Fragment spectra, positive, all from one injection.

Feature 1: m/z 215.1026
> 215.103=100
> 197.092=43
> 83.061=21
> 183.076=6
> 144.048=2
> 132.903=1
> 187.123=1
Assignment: Tentative composition C9H15N2O4+. Confidence 0.82. RT = 0.7 min.
Assigned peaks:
- 215.103: precursor
- 197.092: C9H13N2O3+
- 183.076: C8H11N2O3+
- 83.061: C4H7N2+
Chance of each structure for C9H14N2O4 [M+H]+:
- 2-(hydroxymethyl)-5-(4H-pyrimidin-3-yl)oxolane-3,4-diol, OCC1OC(N2C=NC=CC2)C(O)C1O: 0.30
- none of these: 0.70

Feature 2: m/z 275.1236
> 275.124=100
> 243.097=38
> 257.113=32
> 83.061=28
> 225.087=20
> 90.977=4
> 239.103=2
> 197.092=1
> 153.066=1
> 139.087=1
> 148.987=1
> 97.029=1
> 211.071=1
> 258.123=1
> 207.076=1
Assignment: Tentative composition C11H19N2O6+. Confidence 0.66. RT = 0.8 min.
Assigned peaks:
- 275.124: precursor
- 257.113: C11H17N2O5+
- 243.097: C10H15N2O5+
- 239.103: C11H15N2O4+
- 225.087: C10H13N2O4+
- 83.061: C4H7N2+

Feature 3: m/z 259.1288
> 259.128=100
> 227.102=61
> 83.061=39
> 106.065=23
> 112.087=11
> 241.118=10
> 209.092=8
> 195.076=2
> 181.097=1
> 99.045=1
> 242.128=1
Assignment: C11H19N2O5+; most likely C11H18N2O5 as [M+H]+. No structure assigned. Confidence 0.78. RT = 0.8 min.
Assigned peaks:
- 259.128: precursor
- 241.118: C11H17N2O4+
- 227.102: C10H15N2O4+
- 209.092: C10H13N2O3+
- 106.065: C7H8N+
- 83.061: C4H7N2+

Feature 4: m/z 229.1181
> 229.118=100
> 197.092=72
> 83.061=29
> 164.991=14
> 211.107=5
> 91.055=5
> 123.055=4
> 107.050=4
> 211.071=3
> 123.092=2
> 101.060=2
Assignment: Tentative composition C10H17N2O4+. Confidence 0.65. RT = 0.9 min.
Assigned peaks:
- 229.118: precursor
- 211.107: C10H15N2O3+
- 197.092: C9H13N2O3+
- 123.055: C6H7N2O+
- 107.050: C7H7O+
- 91.055: C7H7+
- 83.061: C4H7N2+

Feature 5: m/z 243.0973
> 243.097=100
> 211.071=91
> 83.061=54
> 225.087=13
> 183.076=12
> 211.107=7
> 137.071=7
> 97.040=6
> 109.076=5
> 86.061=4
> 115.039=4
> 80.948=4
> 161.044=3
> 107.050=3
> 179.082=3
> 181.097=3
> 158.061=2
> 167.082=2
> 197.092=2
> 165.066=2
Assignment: Tentative composition C10H15N2O5+. Confidence 0.85. RT = 0.9 min.
Assigned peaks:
- 243.097: precursor
- 225.087: C10H13N2O4+
- 211.071: C9H11N2O4+
- 183.076: C8H11N2O3+
- 137.071: C7H9N2O+
- 115.039: C5H7O3+
- 109.076: C6H9N2+
- 97.040: C4H5N2O+
- 86.061: C4H8NO+
- 83.061: C4H7N2+

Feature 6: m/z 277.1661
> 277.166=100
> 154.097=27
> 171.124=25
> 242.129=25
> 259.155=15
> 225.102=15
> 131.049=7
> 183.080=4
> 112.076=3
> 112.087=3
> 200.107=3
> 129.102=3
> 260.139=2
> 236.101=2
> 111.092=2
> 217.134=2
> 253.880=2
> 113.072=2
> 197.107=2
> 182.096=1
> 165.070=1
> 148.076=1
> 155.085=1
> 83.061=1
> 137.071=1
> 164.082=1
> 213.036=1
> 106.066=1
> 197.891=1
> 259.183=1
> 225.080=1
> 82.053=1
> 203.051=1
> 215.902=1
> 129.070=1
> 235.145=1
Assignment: Tentative composition C14H21N4O2+. Confidence 0.63. RT = 1.1 min.
Assigned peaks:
- 277.166: precursor
- 260.139: C14H18N3O2+
- 259.155: C14H19N4O+
- 242.129: C14H16N3O+
- 217.134: C13H17N2O+
- 200.107: C13H14NO+
- 197.107: C13H13N2+
- 182.096: C13H12N+
- 171.124: C7H15N4O+
- 155.085: C12H11+
- 154.097: C7H12N3O+
- 148.076: C9H10NO+
- 131.049: C9H7O+
- 129.102: C6H13N2O+
- 113.072: C5H9N2O+
- 112.087: C5H10N3+
- 112.076: C6H10NO+
- 111.092: C6H11N2+
- 83.061: C4H7N2+

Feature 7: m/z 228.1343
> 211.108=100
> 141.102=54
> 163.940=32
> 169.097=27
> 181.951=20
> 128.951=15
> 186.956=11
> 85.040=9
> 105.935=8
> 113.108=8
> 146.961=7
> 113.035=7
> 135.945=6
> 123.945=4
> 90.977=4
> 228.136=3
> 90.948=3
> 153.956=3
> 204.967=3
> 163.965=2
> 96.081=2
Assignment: C10H18N3O3+; most likely C10H17N3O3 as [M+H]+. No structure assigned. Class: Carboxylic acids and derivatives. Confidence 0.96. RT = 1.5 min.
Assigned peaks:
- 228.136: precursor
- 211.108: C10H15N2O3+
- 169.097: C8H13N2O2+
- 141.102: C7H13N2O+
- 113.108: C6H13N2+
- 113.035: C4H5N2O2+
- 85.040: C3H5N2O+
Chance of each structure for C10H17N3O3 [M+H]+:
- CC(C)CC1NC(=O)C(CC(N)=O)NC1=O: 0.22
- Cordycedipeptide A, CCC(C)C1NC(=O)C(CC(N)=O)NC1=O: 0.09
- none of these: 0.69

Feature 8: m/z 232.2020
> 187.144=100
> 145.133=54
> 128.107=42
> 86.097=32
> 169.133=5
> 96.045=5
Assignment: C11H26N3O2+; most likely C11H22N2O2 as [M+NH4]+. No structure assigned. Class: Carboxylic acids and derivatives. Confidence 0.90. RT = 1.7 min.
Assigned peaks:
- 187.144: C9H19N2O2+
- 169.133: C9H17N2O+
- 145.133: C7H17N2O+
- 128.107: C7H14NO+
- 96.045: C5H6NO+
- 86.097: C5H12N+

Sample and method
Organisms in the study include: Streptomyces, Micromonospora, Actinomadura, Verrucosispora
Acquired on: Q Exactive
Method: Q Exactive, C18, positive mode
Strain: PTE-031
Medium: medium A1
Material: bacterial culture crude extract
Time: 7 days
Extract: ethyl acetate
Dataset: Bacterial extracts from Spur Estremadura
